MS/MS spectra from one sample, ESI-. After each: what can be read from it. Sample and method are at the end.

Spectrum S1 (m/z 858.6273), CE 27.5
168.0440 = 4
279.2330 = 100 C18H31O2-
283.2643 = 7 C18H35O2-
307.2643 = 24 C20H35O2-
311.2958 = 35 C20H39O2-
798.6020 = 8 C45H85NO8P- (C2H4O2 lost)
Which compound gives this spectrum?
PC 18:2_20:0, C46H88NO8P, [M+HCOO]-; phosphatidylcholine by its class-specific fragments. Double-bond positions are not determined. Observed at 13.7 min.

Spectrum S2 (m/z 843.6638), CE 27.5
59.0138 = 5 C2H3O2-
61.9883 = 7
71.0139 = 3
78.9593 = 12 O3P-
87.0754 = 5
89.0251 = 6 C3H5O3-
101.0256 = 4
168.0441 = 45 C4H11NO4P-
437.3836 = 4
783.6393 = 100 C45H88N2O6P- (C2H4O2 lost)
Best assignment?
[M+HCOO]- of SM 41:2;O2, C46H91N2O6P (rule-based lipid annotation). Only the total of carbons and double bonds is known. Observed at 13.9 min.

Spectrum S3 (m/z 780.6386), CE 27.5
59.0138 = 60 C2H3O2-
71.0139 = 33 C3H3O2-
89.0252 = 45 C3H5O3-
91.9758 = 100
101.0256 = 28 C4H5O3-
113.0259 = 29 C5H5O3-
328.0264 = 22
450.2914 = 23
551.8715 = 24
618.5866 = 48 C40H76NO3-
Identity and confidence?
C46H86NO8-; most likely C46H87NO8 as [M-H]-. No structure assigned. Likely class: Sphingolipids. Estimated probability 0.93. Observed at 14.0 min.

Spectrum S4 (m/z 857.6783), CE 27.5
78.9591 = 19 O3P-
91.9754 = 60
168.0446 = 63 C4H11NO4P-
305.2487 = 27 C20H33O2-
335.1826 = 13
427.2944 = 14 C19H44N2O6P-
499.2177 = 13
742.9747 = 14
783.6486 = 15
797.6558 = 100 C46H90N2O6P- (C2H4O2 lost)
Best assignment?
Lipid: SM 42:2;O2 (C47H93N2O6P, [M+HCOO]-). Sum composition; the individual chains are not resolved. Observed at 14.0 min.

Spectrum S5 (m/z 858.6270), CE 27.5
91.9721 = 7
91.9780 = 12
168.0449 = 15
279.2332 = 100 C18H31O2-
279.2615 = 7
281.2495 = 8 C18H33O2-
283.2647 = 32 C18H35O2-
307.2647 = 85 C20H35O2-
311.2950 = 37 C20H39O2-
798.6434 = 13
What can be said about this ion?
Lipid PC 38:2 (C46H88NO8P, [M+HCOO]-); chains and positions are not fixed. Estimated probability 0.94. Observed at 14.1 min.

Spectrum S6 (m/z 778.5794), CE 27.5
91.9725 = 5
91.9788 = 3
287.2750 = 4
331.2645 = 100 C22H35O2-
446.3027 = 3
464.3156 = 14 C23H47NO6P-
Identity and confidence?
Lipid PE O-40:5 (C45H82NO7P, [M-H]-); chains and positions are not fixed. Estimated probability 0.96. Observed at 14.1 min.

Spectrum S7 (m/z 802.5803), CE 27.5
59.0137 = 8 C2H3O2-
91.9761 = 31
255.2336 = 11 C16H31O2-
279.2325 = 37 C18H31O2-
283.2428 = 63 C21H31-
327.2335 = 100
406.0213 = 8
474.3364 = 14 C25H49NO5P-
492.3497 = 38
662.1412 = 10
What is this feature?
C47H81NO7P-; most likely C47H82NO7P as [M-H]-. No structure assigned. Likely class: Glycerophospholipids. Estimated probability 0.98. Observed at 14.2 min.

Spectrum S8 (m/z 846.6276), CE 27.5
91.9725 = 6
91.9787 = 5
168.0434 = 4
224.0706 = 3
281.2488 = 100 C18H33O2-
283.2651 = 5 C18H35O2-
295.2652 = 6 C19H35O2-
297.2800 = 32 C19H37O2-
522.3590 = 3
786.6107 = 5
What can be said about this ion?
Head-group and chain ions give phosphatidylcholine: PC 18:1_19:0, C45H88NO8P, [M+HCOO]-. Chain lengths come from the fragments; sn-positions and double-bond positions are open. Observed at 14.4 min.

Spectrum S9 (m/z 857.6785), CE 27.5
78.9596 = 16 O3P-
84.0922 = 8
91.9731 = 19
91.9789 = 14
168.0441 = 51 C4H11NO4P-
178.8719 = 8
251.0523 = 8
566.4034 = 9
698.6248 = 8 C42H85NO4P-
797.6545 = 100 C46H90N2O6P- (C2H4O2 lost)
What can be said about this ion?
[M+HCOO]- of SM 42:2;O2, C47H93N2O6P (rule-based lipid annotation). Only the total of carbons and double bonds is known. Observed at 14.5 min.

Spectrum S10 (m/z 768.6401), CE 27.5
59.0137 = 90 C2H3O2-
71.0141 = 59 C3H3O2-
89.0253 = 100 C3H5O3-
91.9729 = 75
91.9792 = 44
101.0255 = 67 C4H5O3-
113.0260 = 39 C5H5O3-
119.0364 = 50 C4H7O4-
511.3310 = 21
606.5837 = 58 C39H76NO3-
Identity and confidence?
C45H86NO8-; most likely C45H87NO8 as [M-H]-. No structure assigned. Likely class: Sphingolipids. Estimated probability 0.93. Observed at 14.5 min.

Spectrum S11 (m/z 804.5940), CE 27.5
229.1963 = 14 C17H25-
259.2438 = 10 C19H31-
281.2492 = 15 C18H33O2-
283.2429 = 63 C21H31-
303.2329 = 95 C20H31O2-
327.2331 = 100
357.2801 = 11 C24H37O2-
476.3528 = 15 C25H51NO5P-
494.3628 = 53
518.3569 = 13 C31H51O4P-•
Best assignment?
C47H83NO7P-; most likely C47H84NO7P as [M-H]-. No structure assigned. Likely class: Glycerophospholipids. Estimated probability 0.92. Observed at 14.6 min.

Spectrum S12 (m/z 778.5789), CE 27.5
140.0131 = 3
259.2431 = 9 C19H31-
303.2331 = 100 C20H31O2-
474.3358 = 6 C25H49NO5P-
492.3465 = 16 C25H51NO6P-
Which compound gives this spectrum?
C45H81NO7P-; most likely C45H82NO7P as [M-H]-. No structure assigned. Likely class: Glycerophospholipids. Estimated probability 0.99. Observed at 14.7 min.

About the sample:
Acquired on: Thermo Q Exactive Orbitrap
Run type: pooled QC
Sample metadata: chromatography: Reversed phase; Thermo Acclaim C30 (150 x 2.1mm,3um); material: Blood (plasma)
Study: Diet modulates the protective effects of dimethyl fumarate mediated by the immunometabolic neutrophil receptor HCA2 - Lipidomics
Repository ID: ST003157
